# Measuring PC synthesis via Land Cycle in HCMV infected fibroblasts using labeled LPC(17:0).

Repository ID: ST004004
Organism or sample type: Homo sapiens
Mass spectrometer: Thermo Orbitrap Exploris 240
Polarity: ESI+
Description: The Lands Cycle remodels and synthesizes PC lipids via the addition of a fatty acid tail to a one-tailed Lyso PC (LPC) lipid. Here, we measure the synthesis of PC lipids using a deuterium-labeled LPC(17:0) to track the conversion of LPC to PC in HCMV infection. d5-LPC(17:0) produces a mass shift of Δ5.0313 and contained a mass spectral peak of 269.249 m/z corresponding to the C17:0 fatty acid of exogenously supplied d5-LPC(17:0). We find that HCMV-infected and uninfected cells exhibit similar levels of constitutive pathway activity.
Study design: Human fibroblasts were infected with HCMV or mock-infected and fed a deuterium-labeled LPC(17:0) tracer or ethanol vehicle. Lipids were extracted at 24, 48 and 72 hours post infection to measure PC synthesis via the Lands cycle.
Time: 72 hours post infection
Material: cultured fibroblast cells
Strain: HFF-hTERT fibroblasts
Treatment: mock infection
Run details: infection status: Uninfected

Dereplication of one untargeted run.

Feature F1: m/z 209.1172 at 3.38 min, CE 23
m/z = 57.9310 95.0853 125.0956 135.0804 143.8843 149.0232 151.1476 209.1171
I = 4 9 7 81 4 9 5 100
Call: Composition C12H17O3+; not identified further.
Fragment ions: 95.0853: C7H11+ | 125.0956: C8H13O+ (loss of C4H4O2) | 135.0804: C9H11O+ (loss of C3H6O2) | 209.1171: precursor

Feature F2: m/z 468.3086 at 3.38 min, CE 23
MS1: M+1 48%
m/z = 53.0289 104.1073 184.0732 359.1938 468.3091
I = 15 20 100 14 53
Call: Composition C22H47NO7P+; not identified further. Class: Glycerophospholipids.
Fragment ions: 104.1073: C5H14NO+ | 184.0732: C5H15NO4P+ | 468.3091: precursor

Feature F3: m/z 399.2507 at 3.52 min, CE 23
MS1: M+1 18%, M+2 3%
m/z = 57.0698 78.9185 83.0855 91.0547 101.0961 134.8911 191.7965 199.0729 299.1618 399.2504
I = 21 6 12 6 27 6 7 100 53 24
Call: Neutral formula C18H39O7P ([M+H]+); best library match Tri(butoxyethyl)phosphate, SMILES C(COP(=O)(OCCOCCCC)OCCOCCCC)OCCCC. (Organic acids and derivatives > Organic phosphoric acids and derivatives).
Fragment ions: 57.0698: C4H9+ | 83.0855: C6H11+ | 101.0961: C6H13O+ | 199.0729: C6H16O5P+ | 299.1618: C12H28O6P+ | 399.2504: precursor

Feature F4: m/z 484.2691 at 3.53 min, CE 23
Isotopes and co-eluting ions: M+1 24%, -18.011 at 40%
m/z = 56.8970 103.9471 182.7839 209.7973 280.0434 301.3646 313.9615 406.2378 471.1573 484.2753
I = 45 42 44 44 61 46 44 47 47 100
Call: Unassigned.

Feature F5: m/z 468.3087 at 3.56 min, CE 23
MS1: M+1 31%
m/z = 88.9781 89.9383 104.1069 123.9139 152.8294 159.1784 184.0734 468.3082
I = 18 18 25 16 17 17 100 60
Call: Fragments are those of a lysophosphatidylcholine. Mass fits LPC 14:0, C22H46NO7P, as [M+H]+.
Fragment ions: 104.1069: C5H14NO+ | 184.0734: C5H15NO4P+ | 468.3082: precursor

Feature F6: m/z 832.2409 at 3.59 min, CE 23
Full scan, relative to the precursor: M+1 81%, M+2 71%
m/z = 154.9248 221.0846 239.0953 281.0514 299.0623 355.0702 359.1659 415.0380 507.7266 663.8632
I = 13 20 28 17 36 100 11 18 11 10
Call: Unassigned.

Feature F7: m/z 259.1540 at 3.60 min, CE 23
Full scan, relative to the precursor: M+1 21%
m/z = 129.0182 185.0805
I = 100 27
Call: Likely formula C13H22O5 ([M+H]+, ion C13H23O5+).
Ranked candidates for C13H22O5 [M+H]+: 8% dibutyl 3-oxopentanedioate, CCCCOC(=O)CC(=O)CC(=O)OCCCC | 4% dibutyl 2-acetylpropanedioate, CCCCOC(=O)C(C(C)=O)C(=O)OCCCC | 88% other
Fragment ions: 129.0182: C5H5O4+ | 185.0805: C9H13O4+ (loss of C4H10O)

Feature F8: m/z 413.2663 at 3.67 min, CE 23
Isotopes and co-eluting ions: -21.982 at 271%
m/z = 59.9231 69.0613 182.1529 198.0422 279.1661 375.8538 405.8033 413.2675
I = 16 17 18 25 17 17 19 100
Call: No annotation.

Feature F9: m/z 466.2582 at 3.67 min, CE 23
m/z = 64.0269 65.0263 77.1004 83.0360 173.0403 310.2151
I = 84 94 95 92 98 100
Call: Unknown.

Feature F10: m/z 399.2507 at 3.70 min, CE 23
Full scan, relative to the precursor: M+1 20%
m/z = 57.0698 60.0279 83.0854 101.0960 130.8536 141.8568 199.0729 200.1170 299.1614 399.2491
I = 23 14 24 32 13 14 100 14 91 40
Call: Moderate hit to Tri(butoxyethyl)phosphate, C(C)CCOCCOP(=O)(OCCOCCCC)OCCOCCCC; C18H39O7P as [M+H]+. The formula is firmer than the structure. Compound class: Organic phosphoric acids and derivatives.
Fragment ions: 57.0698: C4H9+ | 83.0854: C6H11+ | 101.0960: C6H13O+ | 199.0729: C6H16O5P+ | 299.1614: C12H28O6P+ | 399.2491: precursor

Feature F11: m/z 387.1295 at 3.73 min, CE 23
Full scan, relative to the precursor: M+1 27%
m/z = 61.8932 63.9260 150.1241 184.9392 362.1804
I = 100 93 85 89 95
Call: Unassigned.

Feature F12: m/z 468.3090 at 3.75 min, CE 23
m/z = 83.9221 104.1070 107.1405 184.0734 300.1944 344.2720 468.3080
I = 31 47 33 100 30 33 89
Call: LPC 14:0, C22H46NO7P, [M+H]+; lysophosphatidylcholine by its class-specific fragments.
Fragment ions: 104.1070: C5H14NO+ | 184.0734: C5H15NO4P+ | 468.3080: precursor

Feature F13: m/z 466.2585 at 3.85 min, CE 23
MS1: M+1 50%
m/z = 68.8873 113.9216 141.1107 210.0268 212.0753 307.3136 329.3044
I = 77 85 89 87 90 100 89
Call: No annotation.

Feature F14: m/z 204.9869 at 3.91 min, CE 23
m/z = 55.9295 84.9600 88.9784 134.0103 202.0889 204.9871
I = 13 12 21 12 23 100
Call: No confident match or formula.

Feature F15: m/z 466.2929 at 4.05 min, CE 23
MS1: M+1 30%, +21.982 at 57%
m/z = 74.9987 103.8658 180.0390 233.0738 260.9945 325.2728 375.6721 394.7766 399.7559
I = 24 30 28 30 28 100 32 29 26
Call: Fragments are those of a lysophosphatidylethanolamine. Mass fits LPE 17:1, C22H44NO7P, as [M+H]+.
Fragment ions: 325.2728: C20H37O3+

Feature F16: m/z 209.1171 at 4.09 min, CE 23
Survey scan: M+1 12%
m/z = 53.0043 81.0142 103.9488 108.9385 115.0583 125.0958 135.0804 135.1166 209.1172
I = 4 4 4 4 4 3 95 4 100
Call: Composition C12H17O3+; not identified further.
Fragment ions: 135.0804: C9H11O+ (loss of C3H6O2) | 135.1166: C10H15+ (loss of C2H2O3) | 209.1172: precursor

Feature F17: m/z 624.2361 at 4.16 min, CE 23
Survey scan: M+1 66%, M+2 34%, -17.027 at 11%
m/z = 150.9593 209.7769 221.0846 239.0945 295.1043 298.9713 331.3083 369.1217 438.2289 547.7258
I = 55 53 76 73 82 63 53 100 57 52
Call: Not annotated.

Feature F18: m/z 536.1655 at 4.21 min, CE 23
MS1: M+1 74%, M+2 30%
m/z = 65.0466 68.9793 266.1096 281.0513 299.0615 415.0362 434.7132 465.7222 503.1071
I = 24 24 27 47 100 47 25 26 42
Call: Unknown.

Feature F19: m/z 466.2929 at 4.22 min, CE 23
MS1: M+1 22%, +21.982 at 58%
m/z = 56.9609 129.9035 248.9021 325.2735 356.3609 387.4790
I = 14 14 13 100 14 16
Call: Fragments are those of a lysophosphatidylethanolamine. Mass fits LPE 17:1, C22H44NO7P, as [M+H]+.
Fragment ions: 325.2735: C20H37O3+

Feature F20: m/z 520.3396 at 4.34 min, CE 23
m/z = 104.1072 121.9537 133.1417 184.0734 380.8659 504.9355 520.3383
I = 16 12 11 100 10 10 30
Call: Lipid: LPC 18:2 (C26H50NO7P, [M+H]+).
Fragment ions: 104.1072: C5H14NO+ | 184.0734: C5H15NO4P+ | 520.3383: precursor
